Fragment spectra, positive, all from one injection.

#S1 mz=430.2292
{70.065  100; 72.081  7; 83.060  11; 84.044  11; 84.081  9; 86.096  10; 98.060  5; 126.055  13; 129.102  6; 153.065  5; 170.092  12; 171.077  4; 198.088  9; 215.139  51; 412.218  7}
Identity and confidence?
Likely formula C18H31N5O7 ([M+H]+, ion C18H32N5O7+). Retention 175 s.
Ranked candidates for C18H31N5O7 [M+H]+: CC(C)C(NC(=O)C1CCCN1C(=O)C(CO)NC(=O)C(N)CCC(N)=O)C(=O)O (in silico): 13%; other: 87%
Peaks: m/z 70.065 C4H8N+; m/z 72.081 C4H10N+; m/z 83.060 C4H7N2+; m/z 84.044 C4H6NO+; m/z 84.081 C5H10N+; m/z 86.096 C5H12N+; m/z 98.060 C5H8NO+; m/z 126.055 C6H8NO2+; m/z 129.102 C6H13N2O+; m/z 153.065 C7H9N2O2+; m/z 170.092 C7H12N3O2+; m/z 171.077 C7H11N2O3+; m/z 198.088 C8H12N3O3+; m/z 215.139 C10H19N2O3+; m/z 412.218 C18H30N5O6+ (loss of H2O)

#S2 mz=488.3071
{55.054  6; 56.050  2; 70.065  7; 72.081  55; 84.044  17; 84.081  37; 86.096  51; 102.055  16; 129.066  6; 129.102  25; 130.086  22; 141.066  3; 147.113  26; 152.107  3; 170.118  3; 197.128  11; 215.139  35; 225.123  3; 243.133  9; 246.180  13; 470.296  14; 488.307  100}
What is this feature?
Likely formula C22H41N5O7 ([M+H]+, ion C22H42N5O7+). Likely class: Polypeptides. Retention 142 s.
Ranked candidates for C22H41N5O7 [M+H]+: CC(C)CC(NC(=O)C(N)CCC(=O)O)C(=O)NC(C(=O)NC(CCCCN)C(=O)O)C(C)C (in silico): 15%; CCC(C)C(NC(=O)C(N)CCC(=O)O)C(=O)NC(C(=O)NC(CCCCN)C(=O)O)C(C)C (in silico): 5%; other: 80%
Peaks: m/z 55.054 C4H7+; m/z 56.050 C3H6N+; m/z 70.065 C4H8N+; m/z 72.081 C4H10N+; m/z 84.044 C4H6NO+; m/z 84.081 C5H10N+; m/z 86.096 C5H12N+; m/z 102.055 C4H8NO2+; m/z 129.066 C5H9N2O2+; m/z 129.102 C6H13N2O+; m/z 130.086 C6H12NO2+; m/z 141.066 C6H9N2O2+; m/z 147.113 C6H15N2O2+; m/z 152.107 C9H14NO+; m/z 170.118 C9H16NO2+; m/z 197.128 C10H17N2O2+; m/z 215.139 C10H19N2O3+; m/z 225.123 C11H17N2O3+; m/z 243.133 C11H19N2O4+; m/z 246.180 C11H24N3O3+; m/z 470.296 C22H40N5O6+ (loss of H2O); m/z 488.307 C22H42N5O7+ (precursor)

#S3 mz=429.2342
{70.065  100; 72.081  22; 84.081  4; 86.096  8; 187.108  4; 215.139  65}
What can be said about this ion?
Likely formula C19H32N4O7 ([M+H]+, ion C19H33N4O7+). Likely class: Polypeptides. Retention 203 s.
Ranked candidates for C19H32N4O7 [M+H]+: CC(C)C(N)C(=O)NC(CC(=O)O)C(=O)N1CCCC1C(=O)NC(C(=O)O)C(C)C (in silico): 22%; other: 78%
Peaks: m/z 70.065 C4H8N+; m/z 72.081 C4H10N+; m/z 84.081 C5H10N+; m/z 86.096 C5H12N+; m/z 187.108 C8H15N2O3+; m/z 215.139 C10H19N2O3+

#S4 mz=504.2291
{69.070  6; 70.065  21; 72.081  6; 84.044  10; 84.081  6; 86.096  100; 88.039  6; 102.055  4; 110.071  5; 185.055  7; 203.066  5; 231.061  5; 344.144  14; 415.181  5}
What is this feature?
Likely formula C20H33N5O10 ([M+H]+, ion C20H34N5O10+). Retention 194 s.
Peaks: m/z 69.070 C5H9+; m/z 70.065 C4H8N+; m/z 72.081 C4H10N+; m/z 84.044 C4H6NO+; m/z 84.081 C5H10N+; m/z 86.096 C5H12N+; m/z 88.039 C3H6NO2+; m/z 102.055 C4H8NO2+; m/z 110.071 C5H8N3+; m/z 185.055 C7H9N2O4+; m/z 203.066 C7H11N2O5+; m/z 231.061 C8H11N2O6+; m/z 344.144 C14H22N3O7+ (loss of C6H12N2O3); m/z 415.181 C17H27N4O8+ (loss of C3H7NO2)

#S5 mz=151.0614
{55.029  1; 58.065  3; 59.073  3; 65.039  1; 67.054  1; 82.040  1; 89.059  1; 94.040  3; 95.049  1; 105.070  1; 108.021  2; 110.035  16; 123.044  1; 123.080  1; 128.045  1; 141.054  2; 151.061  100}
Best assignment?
Composition C6H7N4O+; not identified further. Retention 73 s.
Peaks: m/z 55.029 C2H3N2+ (loss of C4H4N2O); m/z 82.040 C3H4N3+ (loss of C3H3NO); m/z 94.040 C4H4N3+ (loss of C2H3NO); m/z 110.035 C4H4N3O+ (loss of C2H3N); m/z 151.061 C6H7N4O+ (precursor)

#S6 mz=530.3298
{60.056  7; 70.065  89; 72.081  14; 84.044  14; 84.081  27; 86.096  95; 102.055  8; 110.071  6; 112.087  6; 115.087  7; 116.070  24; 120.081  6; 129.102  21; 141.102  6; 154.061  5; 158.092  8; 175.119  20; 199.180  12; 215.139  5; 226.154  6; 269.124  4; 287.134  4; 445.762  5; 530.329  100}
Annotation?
Likely formula C23H43N7O7 ([M+H]+, ion C23H44N7O7+). Likely class: Polypeptides. Retention 189 s.
Peaks: m/z 70.065 C4H8N+; m/z 72.081 C4H10N+; m/z 84.044 C4H6NO+; m/z 84.081 C5H10N+; m/z 86.096 C5H12N+; m/z 102.055 C4H8NO2+; m/z 110.071 C5H8N3+; m/z 112.087 C5H10N3+; m/z 115.087 C5H11N2O+; m/z 116.070 C5H10NO2+; m/z 120.081 C8H10N+; m/z 129.102 C6H13N2O+; m/z 141.102 C7H13N2O+; m/z 154.061 C6H8N3O2+; m/z 158.092 C6H12N3O2+; m/z 175.119 C6H15N4O2+; m/z 199.180 C11H23N2O+; m/z 215.139 C10H19N2O3+; m/z 226.154 C11H20N3O2+; m/z 269.124 C11H17N4O4+; m/z 287.134 C11H19N4O5+; m/z 530.329 C23H44N7O7+ (precursor)

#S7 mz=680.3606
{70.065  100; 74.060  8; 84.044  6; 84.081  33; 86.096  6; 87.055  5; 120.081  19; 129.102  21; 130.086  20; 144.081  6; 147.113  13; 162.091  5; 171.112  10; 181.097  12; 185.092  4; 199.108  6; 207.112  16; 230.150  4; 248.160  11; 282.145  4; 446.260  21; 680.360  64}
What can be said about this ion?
Likely formula C31H49N7O10 ([M+H]+, ion C31H50N7O10+). Likely class: Polypeptides. Retention 196 s.
Ranked candidates for C31H49N7O10 [M+H]+: CC(O)C(NC(=O)C(NC(=O)C1CCCN1C(=O)C(Cc1ccccc1)NC(=O)C(N)CO)C(C)O)C(=O)NC(CCCCN)C(=O)O (in silico): 19%; other: 81%
Peaks: m/z 70.065 C4H8N+; m/z 74.060 C3H8NO+; m/z 84.044 C4H6NO+; m/z 84.081 C5H10N+; m/z 86.096 C5H12N+; m/z 87.055 C3H7N2O+; m/z 120.081 C8H10N+; m/z 129.102 C6H13N2O+; m/z 130.086 C6H12NO2+; m/z 144.081 C10H10N+; m/z 147.113 C6H15N2O2+; m/z 162.091 C10H12NO+; m/z 171.112 C8H15N2O2+; m/z 181.097 C9H13N2O2+; m/z 185.092 C8H13N2O3+; m/z 199.108 C9H15N2O3+; m/z 207.112 C11H15N2O2+; m/z 230.150 C10H20N3O3+; m/z 248.160 C10H22N3O4+; m/z 282.145 C13H20N3O4+; m/z 446.260 C19H36N5O7+; m/z 680.360 C31H50N7O10+ (precursor)

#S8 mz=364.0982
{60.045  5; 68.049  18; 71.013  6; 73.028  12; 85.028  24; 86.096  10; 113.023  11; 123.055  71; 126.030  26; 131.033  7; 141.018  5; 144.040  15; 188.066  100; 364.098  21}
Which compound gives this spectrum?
Likely formula C12H17N3O10 ([M+H]+, ion C12H18N3O10+). Likely class: Organooxygen compounds. Retention 71 s.
Ranked candidates for C12H17N3O10 [M+H]+: O=C(O)C1OC(OCCn2c([N+](=O)[O-])cnc2CO)C(O)C(O)C1O: 47%; O=C(O)C1OC(OCc2ncc([N+](=O)[O-])n2CCO)C(O)C(O)C1O (in silico): 7%; other: 46%
Peaks: m/z 60.045 C2H6NO+; m/z 68.049 C4H6N+; m/z 71.013 C3H3O2+; m/z 73.028 C3H5O2+; m/z 85.028 C4H5O2+; m/z 86.096 C5H12N+; m/z 113.023 C5H5O3+; m/z 123.055 C6H7N2O+; m/z 126.030 C4H4N3O2+; m/z 131.033 C5H7O4+; m/z 141.018 C6H5O4+; m/z 144.040 C4H6N3O3+; m/z 188.066 C6H10N3O4+ (loss of C6H8O6); m/z 364.098 C12H18N3O10+ (precursor)

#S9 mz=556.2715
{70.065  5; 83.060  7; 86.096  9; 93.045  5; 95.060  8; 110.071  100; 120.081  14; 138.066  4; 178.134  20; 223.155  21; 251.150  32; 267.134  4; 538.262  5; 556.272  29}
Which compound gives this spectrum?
Likely formula C23H37N7O9 ([M+H]+, ion C23H38N7O9+). Likely class: Polypeptides. Retention 73 s.
Peaks: m/z 70.065 C4H8N+; m/z 83.060 C4H7N2+; m/z 86.096 C5H12N+; m/z 93.045 C5H5N2+; m/z 95.060 C5H7N2+; m/z 110.071 C5H8N3+; m/z 120.081 C8H10N+; m/z 138.066 C6H8N3O+; m/z 178.134 C10H16N3+; m/z 223.155 C11H19N4O+; m/z 251.150 C12H19N4O2+; m/z 267.134 C13H19N2O4+; m/z 538.262 C23H36N7O8+ (loss of H2O); m/z 556.272 C23H38N7O9+ (precursor)

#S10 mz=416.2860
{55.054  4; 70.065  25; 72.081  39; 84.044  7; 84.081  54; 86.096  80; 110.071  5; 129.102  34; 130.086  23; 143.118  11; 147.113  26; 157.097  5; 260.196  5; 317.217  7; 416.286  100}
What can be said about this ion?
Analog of leucylvalyllysine (CC(C)CC(N)C(=O)NC(C(=O)NC(CCCCN)C(=O)O)C(C)C); mass difference +57.0215, +C2H3NO. Likely C19H37N5O5, observed as [M+H]+. The link is tentative. Retention 178 s.
Peaks: m/z 70.065 C4H8N+; m/z 72.081 C4H10N+; m/z 84.044 C4H6NO+; m/z 84.081 C5H10N+; m/z 86.096 C5H12N+; m/z 110.071 C5H8N3+; m/z 129.102 C6H13N2O+; m/z 130.086 C6H12NO2+; m/z 143.118 C7H15N2O+; m/z 147.113 C6H15N2O2+; m/z 260.196 C12H26N3O3+ (loss of C7H12N2O2); m/z 317.217 C14H29N4O4+ (loss of C5H9NO); m/z 416.286 C19H38N5O5+ (precursor)

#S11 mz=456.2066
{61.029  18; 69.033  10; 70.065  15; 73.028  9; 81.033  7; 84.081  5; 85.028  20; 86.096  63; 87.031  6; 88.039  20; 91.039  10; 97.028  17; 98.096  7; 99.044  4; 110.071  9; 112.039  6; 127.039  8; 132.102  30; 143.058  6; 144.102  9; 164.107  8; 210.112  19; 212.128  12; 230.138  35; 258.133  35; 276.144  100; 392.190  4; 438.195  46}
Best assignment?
Composition C18H34NO12+; not identified further. Retention 64 s.
Peaks: m/z 61.029 C2H5O2+; m/z 69.033 C4H5O+; m/z 70.065 C4H8N+; m/z 73.028 C3H5O2+; m/z 81.033 C5H5O+; m/z 84.081 C5H10N+; m/z 85.028 C4H5O2+; m/z 86.096 C5H12N+; m/z 88.039 C3H6NO2+; m/z 91.039 C3H7O3+; m/z 97.028 C5H5O2+; m/z 98.096 C6H12N+; m/z 99.044 C5H7O2+; m/z 112.039 C5H6NO2+; m/z 127.039 C6H7O3+; m/z 132.102 C6H14NO2+; m/z 144.102 C7H14NO2+; m/z 164.107 C10H14NO+; m/z 210.112 C11H16NO3+; m/z 212.128 C11H18NO3+; m/z 230.138 C11H20NO4+; m/z 258.133 C12H20NO5+ (loss of C6H14O7); m/z 276.144 C12H22NO6+ (loss of C6H12O6); m/z 392.190 C17H30NO9+ (loss of CH2O2 + H2O); m/z 438.195 C18H32NO11+ (loss of H2O)

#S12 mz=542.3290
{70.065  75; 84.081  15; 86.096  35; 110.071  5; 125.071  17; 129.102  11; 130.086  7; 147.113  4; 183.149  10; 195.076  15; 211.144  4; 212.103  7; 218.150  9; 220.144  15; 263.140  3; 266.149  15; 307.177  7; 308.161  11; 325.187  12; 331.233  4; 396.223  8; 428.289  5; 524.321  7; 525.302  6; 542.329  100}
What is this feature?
Likely formula C24H43N7O7 ([M+H]+, ion C24H44N7O7+). Likely class: Polypeptides. Retention 157 s.
Ranked candidates for C24H43N7O7 [M+H]+: CC(C)CC(NC(=O)C1CCCN1C(=O)C(N)CC(N)=O)C(=O)NC(C)C(=O)NC(CCCCN)C(=O)O (in silico): 15%; other: 85%
Peaks: m/z 70.065 C4H8N+; m/z 84.081 C5H10N+; m/z 86.096 C5H12N+; m/z 110.071 C5H8N3+; m/z 125.071 C6H9N2O+; m/z 129.102 C6H13N2O+; m/z 130.086 C6H12NO2+; m/z 147.113 C6H15N2O2+; m/z 183.149 C10H19N2O+; m/z 195.076 C9H11N2O3+; m/z 211.144 C11H19N2O2+; m/z 212.103 C9H14N3O3+; m/z 218.150 C9H20N3O3+; m/z 220.144 C12H18N3O+; m/z 266.149 C13H20N3O3+; m/z 307.177 C15H23N4O3+; m/z 308.161 C15H22N3O4+; m/z 325.187 C15H25N4O4+; m/z 331.233 C15H31N4O4+; m/z 396.223 C18H30N5O5+ (loss of C6H14N2O2); m/z 525.302 C24H41N6O7+ (loss of NH3); m/z 542.329 C24H44N7O7+ (precursor)

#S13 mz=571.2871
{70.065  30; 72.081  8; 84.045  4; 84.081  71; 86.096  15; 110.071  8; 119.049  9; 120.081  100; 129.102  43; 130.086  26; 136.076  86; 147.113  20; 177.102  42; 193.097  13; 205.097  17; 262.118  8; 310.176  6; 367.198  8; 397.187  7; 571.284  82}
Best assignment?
Likely formula C28H38N6O7 ([M+H]+, ion C28H39N6O7+). Likely class: Polypeptides. Retention 199 s.
Ranked candidates for C28H38N6O7 [M+H]+: NCCCCC(NC(=O)C(Cc1ccc(O)cc1)NC(=O)CNC(=O)C(Cc1ccccc1)NC(=O)CN)C(=O)O (in silico): 22%; NCCCCC(NC(=O)C(Cc1ccccc1)NC(=O)CNC(=O)CNC(=O)C(N)Cc1ccc(O)cc1)C(=O)O: 3%; other: 75%
Peaks: m/z 70.065 C4H8N+; m/z 72.081 C4H10N+; m/z 84.045 C4H6NO+; m/z 84.081 C5H10N+; m/z 86.096 C5H12N+; m/z 110.071 C5H8N3+; m/z 119.049 C8H7O+; m/z 120.081 C8H10N+; m/z 129.102 C6H13N2O+; m/z 130.086 C6H12NO2+; m/z 136.076 C8H10NO+; m/z 147.113 C6H15N2O2+; m/z 177.102 C10H13N2O+; m/z 193.097 C10H13N2O2+; m/z 205.097 C11H13N2O2+; m/z 262.118 C13H16N3O3+; m/z 310.176 C15H24N3O4+; m/z 367.198 C17H27N4O5+; m/z 397.187 C21H25N4O4+ (loss of C7H14N2O3); m/z 571.284 C28H39N6O7+ (precursor)

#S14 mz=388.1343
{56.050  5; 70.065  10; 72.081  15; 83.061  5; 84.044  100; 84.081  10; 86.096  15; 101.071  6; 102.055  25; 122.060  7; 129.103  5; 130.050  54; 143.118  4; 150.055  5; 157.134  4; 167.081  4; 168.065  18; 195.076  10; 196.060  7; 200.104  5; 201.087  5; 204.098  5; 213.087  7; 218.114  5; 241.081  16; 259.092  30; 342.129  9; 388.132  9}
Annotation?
Composition C15H22N3O9+; not identified further. Likely class: Carboxylic acids and derivatives. Retention 77 s.
Peaks: m/z 56.050 C3H6N+; m/z 70.065 C4H8N+; m/z 72.081 C4H10N+; m/z 83.061 C4H7N2+; m/z 84.044 C4H6NO+; m/z 84.081 C5H10N+; m/z 86.096 C5H12N+; m/z 101.071 C4H9N2O+; m/z 102.055 C4H8NO2+; m/z 122.060 C7H8NO+; m/z 129.103 C6H13N2O+; m/z 130.050 C5H8NO3+; m/z 143.118 C7H15N2O+; m/z 150.055 C8H8NO2+; m/z 157.134 C8H17N2O+; m/z 167.081 C8H11N2O2+; m/z 168.065 C8H10NO3+; m/z 195.076 C9H11N2O3+ (loss of C6H11NO6); m/z 196.060 C9H10NO4+ (loss of C6H12N2O5); m/z 200.104 C8H14N3O3+ (loss of C7H8O6); m/z 201.087 C8H13N2O4+ (loss of C7H9NO5); m/z 204.098 C7H14N3O4+ (loss of C8H8O5); m/z 213.087 C9H13N2O4+ (loss of C6H9NO5); m/z 241.081 C10H13N2O5+ (loss of C5H9NO4); m/z 259.092 C10H15N2O6+ (loss of C5H7NO3); m/z 342.129 C14H20N3O7+ (loss of CH2O2); m/z 388.132 C15H22N3O9+ (precursor)

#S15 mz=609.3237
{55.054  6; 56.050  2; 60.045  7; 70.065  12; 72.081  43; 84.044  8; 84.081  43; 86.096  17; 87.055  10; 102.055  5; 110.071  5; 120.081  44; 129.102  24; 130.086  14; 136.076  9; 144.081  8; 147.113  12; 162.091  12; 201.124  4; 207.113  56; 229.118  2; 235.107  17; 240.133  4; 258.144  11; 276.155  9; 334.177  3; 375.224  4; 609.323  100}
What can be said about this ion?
Likely formula C28H44N6O9 ([M+H]+, ion C28H45N6O9+). Likely class: Polypeptides. Retention 190 s.
Ranked candidates for C28H44N6O9 [M+H]+: CC(C)C(NC(=O)C(Cc1ccccc1)NC(=O)C(N)CO)C(=O)NC(CCC(=O)O)C(=O)NC(CCCCN)C(=O)O (in silico): 20%; other: 80%
Peaks: m/z 55.054 C4H7+; m/z 56.050 C3H6N+; m/z 60.045 C2H6NO+; m/z 70.065 C4H8N+; m/z 72.081 C4H10N+; m/z 84.044 C4H6NO+; m/z 84.081 C5H10N+; m/z 86.096 C5H12N+; m/z 87.055 C3H7N2O+; m/z 102.055 C4H8NO2+; m/z 110.071 C5H8N3+; m/z 120.081 C8H10N+; m/z 129.102 C6H13N2O+; m/z 130.086 C6H12NO2+; m/z 136.076 C8H10NO+; m/z 144.081 C10H10N+; m/z 147.113 C6H15N2O2+; m/z 162.091 C10H12NO+; m/z 201.124 C9H17N2O3+; m/z 207.113 C11H15N2O2+; m/z 229.118 C10H17N2O4+; m/z 235.107 C12H15N2O3+; m/z 240.133 C11H18N3O3+; m/z 258.144 C11H20N3O4+; m/z 276.155 C11H22N3O5+; m/z 334.177 C17H24N3O4+; m/z 375.224 C16H31N4O6+; m/z 609.323 C28H45N6O9+ (precursor)

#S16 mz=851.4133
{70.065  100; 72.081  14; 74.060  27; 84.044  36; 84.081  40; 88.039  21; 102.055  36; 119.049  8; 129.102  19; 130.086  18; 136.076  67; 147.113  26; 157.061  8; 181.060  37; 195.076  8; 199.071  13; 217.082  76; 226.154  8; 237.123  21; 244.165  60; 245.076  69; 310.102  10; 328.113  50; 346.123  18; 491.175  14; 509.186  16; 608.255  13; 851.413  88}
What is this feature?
Likely formula C38H58N8O14 ([M+H]+, ion C38H59N8O14+). Likely class: Polypeptides. Retention 202 s.
Ranked candidates for C38H58N8O14 [M+H]+: CC(C)C(NC(=O)C(Cc1ccc(O)cc1)NC(=O)C(NC(=O)C(CCC(=O)O)NC(=O)C(N)CC(=O)O)C(C)O)C(=O)N1CCCC1C(=O)NC(CCCCN)C(=O)O (in silico): 15%; other: 85%
Peaks: m/z 70.065 C4H8N+; m/z 72.081 C4H10N+; m/z 74.060 C3H8NO+; m/z 84.044 C4H6NO+; m/z 84.081 C5H10N+; m/z 88.039 C3H6NO2+; m/z 102.055 C4H8NO2+; m/z 119.049 C8H7O+; m/z 129.102 C6H13N2O+; m/z 130.086 C6H12NO2+; m/z 136.076 C8H10NO+; m/z 147.113 C6H15N2O2+; m/z 157.061 C6H9N2O3+; m/z 181.060 C8H9N2O3+; m/z 195.076 C9H11N2O3+; m/z 199.071 C8H11N2O4+; m/z 217.082 C8H13N2O5+; m/z 237.123 C12H17N2O3+; m/z 244.165 C11H22N3O3+; m/z 245.076 C9H13N2O6+; m/z 310.102 C13H16N3O6+; m/z 328.113 C13H18N3O7+; m/z 608.255 C27H38N5O11+; m/z 851.413 C38H59N8O14+ (precursor)

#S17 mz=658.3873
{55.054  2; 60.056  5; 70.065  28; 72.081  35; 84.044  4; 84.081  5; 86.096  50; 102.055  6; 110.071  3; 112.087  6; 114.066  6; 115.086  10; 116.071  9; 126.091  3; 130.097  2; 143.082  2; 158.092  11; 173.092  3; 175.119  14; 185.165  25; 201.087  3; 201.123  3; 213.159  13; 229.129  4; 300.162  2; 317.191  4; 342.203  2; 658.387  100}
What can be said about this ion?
Composition C28H52N9O9+; not identified further. Likely class: Polypeptides. Retention 181 s.
Peaks: m/z 55.054 C4H7+; m/z 70.065 C4H8N+; m/z 72.081 C4H10N+; m/z 84.044 C4H6NO+; m/z 84.081 C5H10N+; m/z 86.096 C5H12N+; m/z 102.055 C4H8NO2+; m/z 110.071 C5H8N3+; m/z 112.087 C5H10N3+; m/z 114.066 C4H8N3O+; m/z 115.086 C5H11N2O+; m/z 116.071 C5H10NO2+; m/z 126.091 C7H12NO+; m/z 130.097 C5H12N3O+; m/z 143.082 C6H11N2O2+; m/z 158.092 C6H12N3O2+; m/z 173.092 C7H13N2O3+; m/z 175.119 C6H15N4O2+; m/z 185.165 C10H21N2O+; m/z 201.087 C8H13N2O4+; m/z 201.123 C9H17N2O3+; m/z 213.159 C11H21N2O2+; m/z 229.129 C9H17N4O3+; m/z 300.162 C7H22N7O6+; m/z 658.387 C28H52N9O9+ (precursor)

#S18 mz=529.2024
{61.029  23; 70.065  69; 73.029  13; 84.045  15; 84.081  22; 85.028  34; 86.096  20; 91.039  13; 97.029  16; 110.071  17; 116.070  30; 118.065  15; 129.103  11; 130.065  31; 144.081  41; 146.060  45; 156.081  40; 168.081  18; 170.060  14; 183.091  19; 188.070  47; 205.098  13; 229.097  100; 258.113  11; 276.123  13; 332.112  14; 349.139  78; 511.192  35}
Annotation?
Likely formula C23H32N2O12 ([M+H]+, ion C23H33N2O12+). Retention 173 s.
Peaks: m/z 61.029 C2H5O2+; m/z 70.065 C4H8N+; m/z 73.029 C3H5O2+; m/z 84.045 C4H6NO+; m/z 84.081 C5H10N+; m/z 85.028 C4H5O2+; m/z 86.096 C5H12N+; m/z 91.039 C3H7O3+; m/z 97.029 C5H5O2+; m/z 116.070 C5H10NO2+; m/z 118.065 C8H8N+; m/z 129.103 C6H13N2O+; m/z 130.065 C9H8N+; m/z 144.081 C10H10N+; m/z 146.060 C9H8NO+; m/z 156.081 C11H10N+; m/z 168.081 C12H10N+; m/z 170.060 C11H8NO+; m/z 183.091 C12H11N2+; m/z 188.070 C11H10NO2+; m/z 205.098 C11H13N2O2+; m/z 229.097 C13H13N2O2+; m/z 258.113 C15H16NO3+; m/z 276.123 C15H18NO4+; m/z 332.112 C17H18NO6+ (loss of C6H15NO6); m/z 349.139 C17H21N2O6+ (loss of C6H12O6); m/z 511.192 C23H31N2O11+ (loss of H2O)

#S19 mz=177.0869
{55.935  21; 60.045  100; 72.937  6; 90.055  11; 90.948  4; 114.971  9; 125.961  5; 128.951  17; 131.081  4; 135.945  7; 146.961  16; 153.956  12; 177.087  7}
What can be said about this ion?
Composition C6H13N2O4+; not identified further. Likely class: Carboxylic acids and derivatives. May be an in-source fragment. Retention 75 s.
Peaks: m/z 60.045 C2H6NO+ (loss of C4H7NO3); m/z 90.055 C3H8NO2+ (loss of C3H5NO2); m/z 131.081 C5H11N2O2+ (loss of CH2O2); m/z 177.087 C6H13N2O4+ (precursor)

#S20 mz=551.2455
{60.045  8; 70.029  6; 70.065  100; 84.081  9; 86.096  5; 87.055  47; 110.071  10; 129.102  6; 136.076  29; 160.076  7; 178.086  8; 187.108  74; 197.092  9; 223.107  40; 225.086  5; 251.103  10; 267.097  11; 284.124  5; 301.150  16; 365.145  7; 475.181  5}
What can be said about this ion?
Likely formula C24H34N6O9 ([M+H]+, ion C24H35N6O9+). Likely class: Polypeptides. Retention 185 s.
Ranked candidates for C24H34N6O9 [M+H]+: CC(NC(=O)C1CCCN1C(=O)C(CC(N)=O)NC(=O)C(Cc1ccc(O)cc1)NC(=O)C(N)CO)C(=O)O (in silico): 21%; other: 79%
Peaks: m/z 60.045 C2H6NO+; m/z 70.029 C3H4NO+; m/z 70.065 C4H8N+; m/z 84.081 C5H10N+; m/z 86.096 C5H12N+; m/z 87.055 C3H7N2O+; m/z 110.071 C5H8N3+; m/z 129.102 C6H13N2O+; m/z 136.076 C8H10NO+; m/z 160.076 C10H10NO+; m/z 178.086 C10H12NO2+; m/z 187.108 C8H15N2O3+; m/z 197.092 C9H13N2O3+; m/z 223.107 C11H15N2O3+; m/z 225.086 C10H13N2O4+; m/z 251.103 C12H15N2O4+; m/z 267.097 C12H15N2O5+; m/z 284.124 C12H18N3O5+; m/z 365.145 C16H21N4O6+ (loss of C8H14N2O3); m/z 475.181 C22H27N4O8+ (loss of C2H8N2O)

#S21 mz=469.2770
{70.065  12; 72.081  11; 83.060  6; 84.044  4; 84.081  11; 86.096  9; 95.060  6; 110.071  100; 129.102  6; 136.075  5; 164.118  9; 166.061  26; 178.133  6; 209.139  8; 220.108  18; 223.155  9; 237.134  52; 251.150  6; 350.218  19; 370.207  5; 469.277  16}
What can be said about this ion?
Likely formula C21H36N6O6 ([M+H]+, ion C21H37N6O6+). Likely class: Polypeptides. Retention 191 s.
Ranked candidates for C21H36N6O6 [M+H]+: CCC(C)C(NC(=O)C(Cc1cnc[nH]1)NC(=O)C(N)C(C)C)C(=O)NC(C(=O)O)C(C)O (in silico): 15%; CC(C)CC(NC(=O)C(Cc1cnc[nH]1)NC(=O)C(N)C(C)C)C(=O)NC(C(=O)O)C(C)O (in silico): 5%; other: 80%
Peaks: m/z 70.065 C4H8N+; m/z 72.081 C4H10N+; m/z 83.060 C4H7N2+; m/z 84.044 C4H6NO+; m/z 84.081 C5H10N+; m/z 86.096 C5H12N+; m/z 95.060 C5H7N2+; m/z 110.071 C5H8N3+; m/z 129.102 C6H13N2O+; m/z 136.075 C8H10NO+; m/z 164.118 C9H14N3+; m/z 166.061 C7H8N3O2+; m/z 178.133 C10H16N3+; m/z 209.139 C10H17N4O+; m/z 220.108 C11H14N3O2+; m/z 223.155 C11H19N4O+; m/z 237.134 C11H17N4O2+; m/z 251.150 C12H19N4O2+; m/z 350.218 C17H28N5O3+ (loss of C4H9NO3); m/z 370.207 C16H28N5O5+ (loss of C5H9NO); m/z 469.277 C21H37N6O6+ (precursor)

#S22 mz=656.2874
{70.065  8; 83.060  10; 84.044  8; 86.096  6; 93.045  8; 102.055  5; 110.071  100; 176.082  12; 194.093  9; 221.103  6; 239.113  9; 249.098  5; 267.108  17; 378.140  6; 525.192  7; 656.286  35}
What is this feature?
Likely formula C27H41N7O12 ([M+H]+, ion C27H42N7O12+). Likely class: Polypeptides. Retention 183 s.
Ranked candidates for C27H41N7O12 [M+H]+: CC(C)CC(NC(=O)C(CCC(=O)O)NC(=O)C(CCC(=O)O)NC(=O)C(CCC(=O)O)NC(=O)C(N)Cc1cnc[nH]1)C(=O)O (in silico): 5%; CCC(C)C(NC(=O)C(CCC(=O)O)NC(=O)C(CCC(=O)O)NC(=O)C(CCC(=O)O)NC(=O)C(N)Cc1cnc[nH]1)C(=O)O (in silico): 5%; other: 90%
Peaks: m/z 70.065 C4H8N+; m/z 83.060 C4H7N2+; m/z 84.044 C4H6NO+; m/z 86.096 C5H12N+; m/z 93.045 C5H5N2+; m/z 102.055 C4H8NO2+; m/z 110.071 C5H8N3+; m/z 176.082 C9H10N3O+; m/z 194.093 C9H12N3O2+; m/z 239.113 C10H15N4O3+; m/z 249.098 C11H13N4O3+; m/z 525.192 C21H29N6O10+ (loss of C6H13NO2); m/z 656.286 C27H42N7O12+ (precursor)

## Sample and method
Organism: Mus musculus
Instrument: Q Exactive
Material: cecum
Extract: 70% methanol
Title: BAAT knockout mouse metabolome
Tags: Mouse, bile acid, BAAT
